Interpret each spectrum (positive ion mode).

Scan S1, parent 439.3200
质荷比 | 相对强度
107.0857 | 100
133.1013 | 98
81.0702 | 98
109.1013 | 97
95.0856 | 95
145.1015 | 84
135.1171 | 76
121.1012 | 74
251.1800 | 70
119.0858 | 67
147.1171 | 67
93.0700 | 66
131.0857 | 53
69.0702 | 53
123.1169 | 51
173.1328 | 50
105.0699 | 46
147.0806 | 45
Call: Composition C29H43O3+; not identified further. It comes off at 4.3 min.
Annotated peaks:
- 251.1800 C19H23+
- 173.1328 C13H17+
- 147.0806 C10H11O+
- 131.0857 C10H11+
- 123.1169 C9H15+
- 119.0858 C9H11+
- 109.1013 C8H13+
- 107.0857 C8H11+
- 105.0699 C8H9+
- 95.0856 C7H11+
- 93.0700 C7H9+
- 81.0702 C6H9+
- 69.0702 C5H9+

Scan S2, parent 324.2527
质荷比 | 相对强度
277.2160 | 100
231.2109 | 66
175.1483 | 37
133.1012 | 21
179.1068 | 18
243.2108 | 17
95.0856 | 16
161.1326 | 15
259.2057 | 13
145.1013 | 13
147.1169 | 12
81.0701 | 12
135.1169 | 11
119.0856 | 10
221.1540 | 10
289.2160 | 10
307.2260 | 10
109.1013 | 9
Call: Composition C19H34NO3+; not identified further. It comes off at 4.3 min.
Annotated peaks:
- 307.2260 C19H31O3+ (NH3 lost)
- 289.2160 C19H29O2+ (H2O + NH3 lost)
- 277.2160 C18H29O2+ (CH5NO lost)
- 259.2057 C18H27O+ (CH7NO2 lost)
- 243.2108 C18H27+ (CH7NO3 lost)
- 231.2109 C17H27+ (C2H7NO3 lost)
- 221.1540 C14H21O2+
- 179.1068 C11H15O2+
- 175.1483 C13H19+
- 161.1326 C12H17+
- 119.0856 C9H11+
- 109.1013 C8H13+
- 95.0856 C7H11+
- 81.0701 C6H9+

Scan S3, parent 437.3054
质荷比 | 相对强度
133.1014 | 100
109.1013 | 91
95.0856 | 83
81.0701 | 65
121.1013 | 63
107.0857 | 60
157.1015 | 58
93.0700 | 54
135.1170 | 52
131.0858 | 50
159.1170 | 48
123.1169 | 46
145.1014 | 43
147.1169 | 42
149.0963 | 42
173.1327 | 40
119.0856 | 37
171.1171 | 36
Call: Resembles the [M+H-H2O]+ spectrum of enoxolone (CC1(C(=O)O)CCC2(C)CCC3(C)C(=CC(=O)C4C5(C)CCC(O)C(C)(C)C5CCC43C)C2C1, m/z 453.3363); the precursor differs by -CH4. Ion formula C29H41O3+. Treat the relationship as a lead only. It comes off at 4.4 min.
Annotated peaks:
- 173.1327 C13H17+
- 171.1171 C13H15+
- 157.1015 C12H13+
- 149.0963 C10H13O+
- 131.0858 C10H11+
- 123.1169 C9H15+
- 119.0856 C9H11+
- 109.1013 C8H13+
- 107.0857 C8H11+
- 95.0856 C7H11+
- 93.0700 C7H9+
- 81.0701 C6H9+

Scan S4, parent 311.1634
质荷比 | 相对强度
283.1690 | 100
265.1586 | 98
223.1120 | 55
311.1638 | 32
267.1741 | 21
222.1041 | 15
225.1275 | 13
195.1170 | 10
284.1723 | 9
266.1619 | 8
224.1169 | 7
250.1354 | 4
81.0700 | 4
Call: Composition C20H23O3+; not identified further. It comes off at 4.4 min.
Annotated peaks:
- 311.1638 precursor
- 283.1690 C19H23O2+ (CO lost)
- 267.1741 C19H23O+ (CO2 lost)
- 265.1586 C19H21O+ (CH2O2 lost)
- 225.1275 C16H17O+ (C4H6O2 lost)
- 223.1120 C16H15O+ (C4H8O2 lost)
- 222.1041 C16H14O+•
- 195.1170 C15H15+
- 81.0700 C6H9+

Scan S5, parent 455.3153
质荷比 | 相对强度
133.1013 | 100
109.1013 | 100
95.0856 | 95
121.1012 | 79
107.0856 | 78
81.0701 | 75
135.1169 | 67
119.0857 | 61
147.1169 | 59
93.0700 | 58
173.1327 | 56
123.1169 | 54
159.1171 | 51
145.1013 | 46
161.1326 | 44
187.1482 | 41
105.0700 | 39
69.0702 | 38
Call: Composition C29H43O4+; not identified further. It comes off at 4.4 min.
Annotated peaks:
- 187.1482 C14H19+
- 173.1327 C13H17+
- 161.1326 C12H17+
- 123.1169 C9H15+
- 119.0857 C9H11+
- 109.1013 C8H13+
- 107.0856 C8H11+
- 105.0700 C8H9+
- 95.0856 C7H11+
- 93.0700 C7H9+
- 81.0701 C6H9+
- 69.0702 C5H9+

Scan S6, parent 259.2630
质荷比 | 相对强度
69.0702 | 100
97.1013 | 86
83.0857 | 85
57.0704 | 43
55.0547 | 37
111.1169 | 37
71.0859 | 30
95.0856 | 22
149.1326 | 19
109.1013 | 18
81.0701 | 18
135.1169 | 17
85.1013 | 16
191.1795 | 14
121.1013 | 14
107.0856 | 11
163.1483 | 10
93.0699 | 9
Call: Ion C16H35O2+, likely [M+H]+ of C16H34O2; structure open. Class: Fatty Acyls. It comes off at 4.4 min.
Annotated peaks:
- 111.1169 C8H15+
- 109.1013 C8H13+
- 97.1013 C7H13+
- 95.0856 C7H11+
- 85.1013 C6H13+
- 83.0857 C6H11+
- 81.0701 C6H9+
- 71.0859 C5H11+
- 69.0702 C5H9+
- 57.0704 C4H9+
- 55.0547 C4H7+

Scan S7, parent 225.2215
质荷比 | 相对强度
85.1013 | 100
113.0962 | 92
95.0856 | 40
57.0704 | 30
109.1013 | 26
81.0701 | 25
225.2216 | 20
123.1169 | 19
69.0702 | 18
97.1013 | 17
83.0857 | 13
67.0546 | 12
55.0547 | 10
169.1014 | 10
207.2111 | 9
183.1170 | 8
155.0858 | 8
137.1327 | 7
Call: Composition C15H29O+; not identified further. It comes off at 4.4 min.
Annotated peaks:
- 225.2216 precursor
- 207.2111 C15H27+ (H2O lost)
- 137.1327 C10H17+ (C5H12O lost)
- 123.1169 C9H15+
- 113.0962 C7H13O+
- 109.1013 C8H13+
- 97.1013 C7H13+
- 95.0856 C7H11+
- 85.1013 C6H13+
- 83.0857 C6H11+
- 81.0701 C6H9+
- 69.0702 C5H9+
- 67.0546 C5H7+
- 57.0704 C4H9+
- 55.0547 C4H7+

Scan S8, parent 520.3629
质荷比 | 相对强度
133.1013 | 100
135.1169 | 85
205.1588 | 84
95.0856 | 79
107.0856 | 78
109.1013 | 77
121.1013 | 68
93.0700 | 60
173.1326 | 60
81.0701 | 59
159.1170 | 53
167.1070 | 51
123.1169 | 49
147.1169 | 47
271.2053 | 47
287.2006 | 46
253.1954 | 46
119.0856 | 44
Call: Ion C30H50NO6+, likely [M+NH4]+ of C30H46O6; structure open. It comes off at 4.5 min.
Annotated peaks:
- 287.2006 C19H27O2+
- 271.2053 C19H27O+
- 253.1954 C19H25+
- 205.1588 C14H21O+
- 173.1326 C13H17+
- 167.1070 C10H15O2+
- 123.1169 C9H15+
- 119.0856 C9H11+
- 109.1013 C8H13+
- 107.0856 C8H11+
- 95.0856 C7H11+
- 93.0700 C7H9+
- 81.0701 C6H9+

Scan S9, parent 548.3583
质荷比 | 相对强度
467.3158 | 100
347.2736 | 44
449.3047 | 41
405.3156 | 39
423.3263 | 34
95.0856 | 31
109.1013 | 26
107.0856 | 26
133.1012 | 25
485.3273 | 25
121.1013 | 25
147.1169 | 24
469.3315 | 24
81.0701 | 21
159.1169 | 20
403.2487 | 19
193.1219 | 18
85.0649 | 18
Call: Composition C31H50NO7+; not identified further. It comes off at 4.5 min.
Annotated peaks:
- 485.3273 C30H45O5+ (CH5NO2 lost)
- 469.3315 C30H45O4+ (CH5NO3 lost)
- 467.3158 C30H43O4+ (CH7NO3 lost)
- 449.3047 C30H41O3+ (CH9NO4 lost)
- 423.3263 C29H43O2+
- 405.3156 C29H41O+
- 403.2487 C24H35O5+
- 193.1219 C12H17O2+
- 109.1013 C8H13+
- 107.0856 C8H11+
- 95.0856 C7H11+
- 85.0649 C5H9O+
- 81.0701 C6H9+

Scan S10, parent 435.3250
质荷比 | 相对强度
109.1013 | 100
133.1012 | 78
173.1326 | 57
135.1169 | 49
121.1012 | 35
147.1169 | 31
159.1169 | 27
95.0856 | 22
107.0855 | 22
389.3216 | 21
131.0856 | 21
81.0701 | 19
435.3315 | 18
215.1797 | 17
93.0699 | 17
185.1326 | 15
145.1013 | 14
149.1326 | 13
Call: Composition C30H43O2+; not identified further. It comes off at 4.5 min.
Annotated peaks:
- 389.3216 C29H41+ (CH2O2 lost)
- 215.1797 C16H23+
- 185.1326 C14H17+
- 173.1326 C13H17+
- 149.1326 C11H17+
- 131.0856 C10H11+
- 109.1013 C8H13+
- 107.0855 C8H11+
- 95.0856 C7H11+
- 93.0699 C7H9+
- 81.0701 C6H9+

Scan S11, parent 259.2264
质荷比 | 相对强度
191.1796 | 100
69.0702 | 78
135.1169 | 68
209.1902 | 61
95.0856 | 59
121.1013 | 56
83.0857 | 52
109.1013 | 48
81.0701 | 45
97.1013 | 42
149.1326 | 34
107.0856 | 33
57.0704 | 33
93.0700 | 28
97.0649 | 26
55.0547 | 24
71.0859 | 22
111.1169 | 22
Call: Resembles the [M+H]+ spectrum of Methyl 12-hydroxyoctadecanoate (CCCCCCC(O)CCCCCCCCCCC(=O)OC, m/z 315.2894); the precursor differs by -C4H8. Likely C15H30O3, observed as [M+H]+. Reads as C4H8 fewer (shorter chain). Treat the relationship as a lead only. It comes off at 4.5 min.
Annotated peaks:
- 209.1902 C14H25O+ (CH6O2 lost)
- 191.1796 C14H23+ (CH8O3 lost)
- 111.1169 C8H15+
- 109.1013 C8H13+
- 107.0856 C8H11+
- 97.1013 C7H13+
- 97.0649 C6H9O+
- 95.0856 C7H11+
- 93.0700 C7H9+
- 83.0857 C6H11+
- 81.0701 C6H9+
- 71.0859 C5H11+
- 69.0702 C5H9+
- 57.0704 C4H9+
- 55.0547 C4H7+

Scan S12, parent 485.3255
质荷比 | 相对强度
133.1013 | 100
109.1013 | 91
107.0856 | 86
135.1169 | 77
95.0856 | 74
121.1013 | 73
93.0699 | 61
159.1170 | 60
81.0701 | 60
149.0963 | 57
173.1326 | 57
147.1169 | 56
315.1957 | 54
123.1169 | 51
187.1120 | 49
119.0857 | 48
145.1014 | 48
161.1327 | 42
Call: Composition C30H45O5+; not identified further. It comes off at 4.5 min.
Annotated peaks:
- 315.1957 C20H27O3+
- 187.1120 C13H15O+
- 173.1326 C13H17+
- 161.1327 C12H17+
- 149.0963 C10H13O+
- 123.1169 C9H15+
- 119.0857 C9H11+
- 109.1013 C8H13+
- 107.0856 C8H11+
- 95.0856 C7H11+
- 93.0699 C7H9+
- 81.0701 C6H9+

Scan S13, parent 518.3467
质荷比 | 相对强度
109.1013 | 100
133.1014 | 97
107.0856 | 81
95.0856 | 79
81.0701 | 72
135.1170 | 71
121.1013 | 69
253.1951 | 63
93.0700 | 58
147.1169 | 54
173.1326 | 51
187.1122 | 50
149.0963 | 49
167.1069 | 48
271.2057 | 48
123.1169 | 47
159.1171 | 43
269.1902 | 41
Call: Ion C30H48NO6+, likely [M+NH4]+ of C30H44O6; structure open. Class: Prenol lipids. It comes off at 4.5 min.
Annotated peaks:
- 271.2057 C19H27O+
- 269.1902 C19H25O+
- 253.1951 C19H25+
- 187.1122 C13H15O+
- 173.1326 C13H17+
- 167.1069 C10H15O2+
- 149.0963 C10H13O+
- 123.1169 C9H15+
- 109.1013 C8H13+
- 107.0856 C8H11+
- 95.0856 C7H11+
- 93.0700 C7H9+
- 81.0701 C6H9+

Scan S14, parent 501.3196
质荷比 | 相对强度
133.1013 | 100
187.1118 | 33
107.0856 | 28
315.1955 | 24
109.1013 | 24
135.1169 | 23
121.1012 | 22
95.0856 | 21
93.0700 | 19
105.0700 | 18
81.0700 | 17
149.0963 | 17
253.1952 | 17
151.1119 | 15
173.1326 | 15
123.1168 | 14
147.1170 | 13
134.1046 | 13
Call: Composition C30H45O6+; not identified further. It comes off at 4.5 min.
Annotated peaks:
- 315.1955 C20H27O3+
- 253.1952 C19H25+
- 187.1118 C13H15O+
- 173.1326 C13H17+
- 151.1119 C10H15O+
- 149.0963 C10H13O+
- 123.1168 C9H15+
- 109.1013 C8H13+
- 107.0856 C8H11+
- 105.0700 C8H9+
- 95.0856 C7H11+
- 93.0700 C7H9+
- 81.0700 C6H9+

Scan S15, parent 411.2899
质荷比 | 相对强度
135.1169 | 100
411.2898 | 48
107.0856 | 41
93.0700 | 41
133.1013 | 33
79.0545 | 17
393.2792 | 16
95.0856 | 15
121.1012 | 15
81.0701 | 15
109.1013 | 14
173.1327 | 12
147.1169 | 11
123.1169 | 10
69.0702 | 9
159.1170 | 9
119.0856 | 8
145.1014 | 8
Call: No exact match. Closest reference: enoxolone, CC1(C(=O)O)CCC2(C)CCC3(C)C(=CC(=O)C4C5(C)CCC(O)C(C)(C)C5CCC43C)C2C1 ([M+H-H2O]+ 453.3363), shifted by -42.0470 (-C3H6). Ion formula C27H39O3+. The formula is firmer than the structure. It comes off at 4.6 min.
Annotated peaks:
- 411.2898 precursor
- 393.2792 C27H37O2+ (H2O lost)
- 173.1327 C13H17+
- 123.1169 C9H15+
- 119.0856 C9H11+
- 109.1013 C8H13+
- 107.0856 C8H11+
- 95.0856 C7H11+
- 93.0700 C7H9+
- 81.0701 C6H9+
- 79.0545 C6H7+
- 69.0702 C5H9+

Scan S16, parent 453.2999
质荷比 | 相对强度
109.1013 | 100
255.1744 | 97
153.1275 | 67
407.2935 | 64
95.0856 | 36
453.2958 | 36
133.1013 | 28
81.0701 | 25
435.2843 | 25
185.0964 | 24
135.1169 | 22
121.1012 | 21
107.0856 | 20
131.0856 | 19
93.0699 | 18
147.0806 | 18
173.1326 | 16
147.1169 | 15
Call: Composition C29H41O4+; not identified further. It comes off at 4.6 min.
Annotated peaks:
- 453.2958 precursor
- 407.2935 C28H39O2+ (CH2O2 lost)
- 255.1744 C18H23O+
- 185.0964 C13H13O+
- 173.1326 C13H17+
- 153.1275 C10H17O+
- 147.0806 C10H11O+
- 131.0856 C10H11+
- 109.1013 C8H13+
- 107.0856 C8H11+
- 95.0856 C7H11+
- 93.0699 C7H9+
- 81.0701 C6H9+

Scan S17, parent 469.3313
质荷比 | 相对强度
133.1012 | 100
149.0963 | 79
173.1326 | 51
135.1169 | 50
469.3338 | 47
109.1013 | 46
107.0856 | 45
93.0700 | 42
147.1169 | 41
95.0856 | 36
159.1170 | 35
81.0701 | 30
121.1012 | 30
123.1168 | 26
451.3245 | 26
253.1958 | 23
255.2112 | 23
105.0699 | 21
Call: Ion C30H45O4+, likely [M+H]+ of C30H44O4; structure open. It comes off at 4.6 min.
Annotated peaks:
- 469.3338 precursor
- 255.2112 C19H27+
- 253.1958 C19H25+
- 173.1326 C13H17+
- 149.0963 C10H13O+
- 123.1168 C9H15+
- 109.1013 C8H13+
- 107.0856 C8H11+
- 105.0699 C8H9+
- 95.0856 C7H11+
- 93.0700 C7H9+
- 81.0701 C6H9+

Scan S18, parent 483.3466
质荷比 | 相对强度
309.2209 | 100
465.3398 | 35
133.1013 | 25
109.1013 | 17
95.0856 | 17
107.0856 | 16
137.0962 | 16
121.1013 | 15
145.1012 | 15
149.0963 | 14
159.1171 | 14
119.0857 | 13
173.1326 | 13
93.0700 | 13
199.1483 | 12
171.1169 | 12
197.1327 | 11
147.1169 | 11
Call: Composition C31H47O4+; not identified further. It comes off at 4.6 min.
Annotated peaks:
- 309.2209 C22H29O+
- 199.1483 C15H19+
- 197.1327 C15H17+
- 173.1326 C13H17+
- 171.1169 C13H15+
- 149.0963 C10H13O+
- 137.0962 C9H13O+
- 119.0857 C9H11+
- 109.1013 C8H13+
- 107.0856 C8H11+
- 95.0856 C7H11+
- 93.0700 C7H9+

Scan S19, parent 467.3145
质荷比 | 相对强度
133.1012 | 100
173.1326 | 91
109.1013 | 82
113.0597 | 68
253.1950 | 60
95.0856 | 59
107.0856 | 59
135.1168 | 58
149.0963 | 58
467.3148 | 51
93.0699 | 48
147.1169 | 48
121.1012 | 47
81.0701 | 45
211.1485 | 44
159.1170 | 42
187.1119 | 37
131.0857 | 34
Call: Composition C30H43O4+; not identified further. It comes off at 4.7 min.
Annotated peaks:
- 467.3148 precursor
- 253.1950 C19H25+
- 211.1485 C16H19+
- 187.1119 C13H15O+
- 173.1326 C13H17+
- 149.0963 C10H13O+
- 131.0857 C10H11+
- 113.0597 C6H9O2+
- 109.1013 C8H13+
- 107.0856 C8H11+
- 95.0856 C7H11+
- 93.0699 C7H9+
- 81.0701 C6H9+

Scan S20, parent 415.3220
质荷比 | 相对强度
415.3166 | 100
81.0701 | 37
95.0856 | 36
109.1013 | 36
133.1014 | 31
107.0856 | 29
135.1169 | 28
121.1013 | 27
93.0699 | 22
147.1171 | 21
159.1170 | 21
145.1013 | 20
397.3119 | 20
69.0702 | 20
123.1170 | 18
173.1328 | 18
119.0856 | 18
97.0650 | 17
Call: Level 3: related to the [M+H-H2O]+ ion of cholestan-6-oxo-3,5-diol (LMST01010126), CC(C)CCCC(C)C1CCC2C3CC(=O)C4(O)CC(O)CCC4(C)C3CCC12C, with +O -H2 (+13.9793 Da). Ion formula C27H43O3+. Probably CH2 oxidized to a carbonyl; the site is not known. The scaffold is a hypothesis. It comes off at 4.7 min.
Annotated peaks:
- 415.3166 precursor
- 397.3119 C27H41O2+ (H2O lost)
- 173.1328 C13H17+
- 123.1170 C9H15+
- 119.0856 C9H11+
- 109.1013 C8H13+
- 107.0856 C8H11+
- 97.0650 C6H9O+
- 95.0856 C7H11+
- 93.0699 C7H9+
- 81.0701 C6H9+
- 69.0702 C5H9+

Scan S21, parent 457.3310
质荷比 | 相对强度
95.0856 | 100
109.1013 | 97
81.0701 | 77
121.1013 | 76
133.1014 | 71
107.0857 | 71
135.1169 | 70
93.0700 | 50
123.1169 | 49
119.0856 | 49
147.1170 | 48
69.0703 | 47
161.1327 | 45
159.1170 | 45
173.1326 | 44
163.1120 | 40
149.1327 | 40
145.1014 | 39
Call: Composition C29H45O4+; not identified further. It comes off at 4.7 min.
Annotated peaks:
- 173.1326 C13H17+
- 163.1120 C11H15O+
- 161.1327 C12H17+
- 149.1327 C11H17+
- 123.1169 C9H15+
- 119.0856 C9H11+
- 109.1013 C8H13+
- 107.0857 C8H11+
- 95.0856 C7H11+
- 93.0700 C7H9+
- 81.0701 C6H9+
- 69.0703 C5H9+

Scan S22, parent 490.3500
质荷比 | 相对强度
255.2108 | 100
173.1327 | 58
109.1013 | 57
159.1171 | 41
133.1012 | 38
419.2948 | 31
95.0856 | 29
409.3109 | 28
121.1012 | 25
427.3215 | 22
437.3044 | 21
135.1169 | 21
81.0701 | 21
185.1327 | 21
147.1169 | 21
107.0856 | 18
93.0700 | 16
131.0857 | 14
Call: Ion C29H48NO5+, likely [M+NH4]+ of C29H44O5; structure open. It comes off at 4.7 min.
Annotated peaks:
- 437.3044 C29H41O3+ (2 H2O + NH3 lost)
- 427.3215 C28H43O3+ (CH5NO2 lost)
- 419.2948 C29H39O2+ (H9NO3 lost)
- 409.3109 C28H41O2+ (CH7NO3 lost)
- 255.2108 C19H27+
- 185.1327 C14H17+
- 173.1327 C13H17+
- 131.0857 C10H11+
- 109.1013 C8H13+
- 107.0856 C8H11+
- 95.0856 C7H11+
- 93.0700 C7H9+
- 81.0701 C6H9+

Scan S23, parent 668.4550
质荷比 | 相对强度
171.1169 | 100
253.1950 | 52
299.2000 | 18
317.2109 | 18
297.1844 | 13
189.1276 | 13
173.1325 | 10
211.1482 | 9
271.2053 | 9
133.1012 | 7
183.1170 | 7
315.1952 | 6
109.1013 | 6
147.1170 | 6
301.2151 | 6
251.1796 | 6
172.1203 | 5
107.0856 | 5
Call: Ion C40H62NO7+, likely [M+NH4]+ of C40H58O7; structure open. It comes off at 4.7 min.
Annotated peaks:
- 317.2109 C20H29O3+
- 315.1952 C20H27O3+
- 301.2151 C20H29O2+
- 299.2000 C20H27O2+
- 297.1844 C20H25O2+
- 271.2053 C19H27O+
- 253.1950 C19H25+
- 251.1796 C19H23+
- 211.1482 C16H19+
- 189.1276 C13H17O+
- 183.1170 C14H15+
- 173.1325 C13H17+
- 171.1169 C13H15+
- 109.1013 C8H13+
- 107.0856 C8H11+

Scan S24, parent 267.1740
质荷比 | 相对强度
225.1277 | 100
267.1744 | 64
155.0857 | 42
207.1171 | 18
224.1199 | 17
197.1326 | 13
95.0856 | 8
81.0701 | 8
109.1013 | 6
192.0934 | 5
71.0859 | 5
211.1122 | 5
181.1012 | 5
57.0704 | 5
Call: Composition C19H23O+; not identified further. It comes off at 4.7 min.
Annotated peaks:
- 267.1744 precursor
- 225.1277 C16H17O+ (C3H6 lost)
- 224.1199 C16H16O+•
- 211.1122 C15H15O+ (C4H8 lost)
- 207.1171 C16H15+ (C3H8O lost)
- 197.1326 C15H17+ (C4H6O lost)
- 181.1012 C14H13+ (C5H10O lost)
- 155.0857 C12H11+
- 109.1013 C8H13+
- 95.0856 C7H11+
- 81.0701 C6H9+
- 71.0859 C5H11+
- 57.0704 C4H9+

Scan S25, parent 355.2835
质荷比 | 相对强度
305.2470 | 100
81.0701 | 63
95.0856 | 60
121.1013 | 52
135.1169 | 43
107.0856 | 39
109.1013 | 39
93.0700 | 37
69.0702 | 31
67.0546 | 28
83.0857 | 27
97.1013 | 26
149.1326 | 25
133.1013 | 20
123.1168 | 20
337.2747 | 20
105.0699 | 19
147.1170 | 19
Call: Ion C21H39O4+, likely [M+H]+ of C21H38O4; structure open. It comes off at 4.7 min.
Annotated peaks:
- 337.2747 C21H37O3+ (H2O lost)
- 305.2470 C20H33O2+ (CH6O2 lost)
- 149.1326 C11H17+
- 123.1168 C9H15+
- 109.1013 C8H13+
- 107.0856 C8H11+
- 105.0699 C8H9+
- 97.1013 C7H13+
- 95.0856 C7H11+
- 93.0700 C7H9+
- 83.0857 C6H11+
- 81.0701 C6H9+
- 69.0702 C5H9+
- 67.0546 C5H7+

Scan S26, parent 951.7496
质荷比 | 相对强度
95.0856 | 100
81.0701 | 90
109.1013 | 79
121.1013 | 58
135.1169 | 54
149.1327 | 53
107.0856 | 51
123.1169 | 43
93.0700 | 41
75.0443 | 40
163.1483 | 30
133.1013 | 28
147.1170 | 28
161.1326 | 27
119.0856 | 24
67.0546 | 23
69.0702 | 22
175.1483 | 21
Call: Level 3: related to the [M+H]+ ion of a known compound, CC(C)=CCCC(C)(O)CCCC(C)(O)CCCC(C)(O)CCCC(C)(O)CCCC(C)(O)CCCC(C)=CCCC(C)=CCCC(C)=CCOC1OC(CO)C(O)C(O)C1O, with +C5H8 (+68.0626 Da). Likely C56H102O11, observed as [M+H]+. The formula is firmer than the structure. It comes off at 4.8 min.
Annotated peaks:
- 175.1483 C13H19+
- 163.1483 C12H19+
- 161.1326 C12H17+
- 149.1327 C11H17+
- 123.1169 C9H15+
- 119.0856 C9H11+
- 109.1013 C8H13+
- 107.0856 C8H11+
- 95.0856 C7H11+
- 93.0700 C7H9+
- 81.0701 C6H9+
- 69.0702 C5H9+
- 67.0546 C5H7+

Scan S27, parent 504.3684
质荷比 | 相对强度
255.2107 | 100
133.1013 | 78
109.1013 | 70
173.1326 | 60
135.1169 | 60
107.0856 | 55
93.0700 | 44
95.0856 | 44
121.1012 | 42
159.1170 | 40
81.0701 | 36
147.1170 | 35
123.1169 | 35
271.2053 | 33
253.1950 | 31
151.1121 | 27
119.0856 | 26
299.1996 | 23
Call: Ion C30H50NO5+, likely [M+NH4]+ of C30H46O5; structure open. It comes off at 4.8 min.
Annotated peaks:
- 299.1996 C20H27O2+
- 271.2053 C19H27O+
- 255.2107 C19H27+
- 253.1950 C19H25+
- 173.1326 C13H17+
- 151.1121 C10H15O+
- 123.1169 C9H15+
- 119.0856 C9H11+
- 109.1013 C8H13+
- 107.0856 C8H11+
- 95.0856 C7H11+
- 93.0700 C7H9+
- 81.0701 C6H9+

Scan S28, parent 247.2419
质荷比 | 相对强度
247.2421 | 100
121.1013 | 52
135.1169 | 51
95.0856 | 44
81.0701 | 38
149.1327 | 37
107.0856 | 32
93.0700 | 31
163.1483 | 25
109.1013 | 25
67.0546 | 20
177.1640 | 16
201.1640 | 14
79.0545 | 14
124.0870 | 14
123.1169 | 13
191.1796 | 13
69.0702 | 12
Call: Composition C18H31+; not identified further. It comes off at 4.8 min.
Annotated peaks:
- 247.2421 precursor
- 191.1796 C14H23+ (C4H8 lost)
- 177.1640 C13H21+ (C5H10 lost)
- 163.1483 C12H19+ (C6H12 lost)
- 149.1327 C11H17+ (C7H14 lost)
- 123.1169 C9H15+
- 109.1013 C8H13+
- 107.0856 C8H11+
- 95.0856 C7H11+
- 93.0700 C7H9+
- 81.0701 C6H9+
- 79.0545 C6H7+
- 69.0702 C5H9+
- 67.0546 C5H7+

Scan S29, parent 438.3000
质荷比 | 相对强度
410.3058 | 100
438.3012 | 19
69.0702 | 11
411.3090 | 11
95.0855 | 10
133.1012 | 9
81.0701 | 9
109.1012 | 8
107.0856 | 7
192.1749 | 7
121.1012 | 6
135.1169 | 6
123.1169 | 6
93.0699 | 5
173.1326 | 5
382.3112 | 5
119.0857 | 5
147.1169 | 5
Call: Formula only (level 4): C28H39NO3, [M+H]+. It comes off at 4.8 min.
Annotated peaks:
- 438.3012 precursor
- 410.3058 C27H40NO2+ (CO lost)
- 382.3112 C26H40NO+ (C2O2 lost)
- 192.1749 C13H22N+
- 173.1326 C13H17+
- 123.1169 C9H15+
- 119.0857 C9H11+
- 109.1012 C8H13+
- 107.0856 C8H11+
- 95.0855 C7H11+
- 93.0699 C7H9+
- 81.0701 C6H9+
- 69.0702 C5H9+

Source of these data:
Source given for the study: environmental samples
Instrument: Q Exactive
Preparation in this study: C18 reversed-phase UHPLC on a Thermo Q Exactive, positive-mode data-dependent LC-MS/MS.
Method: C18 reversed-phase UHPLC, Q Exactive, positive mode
Title: EMP 500 Metabolomics
Repository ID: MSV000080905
